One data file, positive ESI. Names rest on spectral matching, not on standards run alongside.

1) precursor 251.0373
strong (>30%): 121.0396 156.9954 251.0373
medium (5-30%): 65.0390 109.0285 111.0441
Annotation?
Assigned ions: 156.9954 C6H5O3S+, 111.0441 C6H7O2+, 109.0285 C6H5O2+, 65.0390 C5H5+. C12H10O4S, seen as [M+H]+. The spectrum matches Bisphenol S, O=S(=O)(c1ccc(O)cc1)c1ccc(O)cc1 (MSI level 2). (Benzenoids / Benzene and substituted derivatives). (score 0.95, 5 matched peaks). Eluted at 3.4 min.

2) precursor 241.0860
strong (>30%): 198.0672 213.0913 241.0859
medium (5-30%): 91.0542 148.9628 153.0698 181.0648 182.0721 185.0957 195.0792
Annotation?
Fragment formulas: 213.0913 C14H13O2+, 181.0648 C13H9O+, 153.0698 C12H9+. Ion formula C15H13O3+; adduct and structure open. Eluted at 4.1 min.

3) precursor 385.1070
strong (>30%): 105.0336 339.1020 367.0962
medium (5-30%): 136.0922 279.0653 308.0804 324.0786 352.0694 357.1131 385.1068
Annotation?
Fragment formulas: 367.0962 C24H15O4+, 339.1020 C23H15O3+, 105.0336 C7H5O+. Ion formula probably C24H17O5+. Eluted at 4.9 min.

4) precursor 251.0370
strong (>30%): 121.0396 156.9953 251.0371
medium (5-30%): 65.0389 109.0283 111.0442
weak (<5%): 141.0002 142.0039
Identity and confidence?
Fragment formulas: 156.9953 C6H5O3S+, 109.0283 C6H5O2+. C12H10O4S, seen as [M+H]+. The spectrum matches Bisphenol S, O=S(=O)(c1ccc(O)cc1)c1ccc(O)cc1 (MSI level 2). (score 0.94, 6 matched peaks). Eluted at 5.0 min.

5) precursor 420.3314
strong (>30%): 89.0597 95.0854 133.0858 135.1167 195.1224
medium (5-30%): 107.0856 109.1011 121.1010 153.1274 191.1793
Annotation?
C22H46NO6+; most likely C22H42O6 as [M+NH4]+. No structure assigned. Eluted at 5.6 min.

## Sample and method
Source given for the study: environmental samples
MS platform: Q Exactive
Method: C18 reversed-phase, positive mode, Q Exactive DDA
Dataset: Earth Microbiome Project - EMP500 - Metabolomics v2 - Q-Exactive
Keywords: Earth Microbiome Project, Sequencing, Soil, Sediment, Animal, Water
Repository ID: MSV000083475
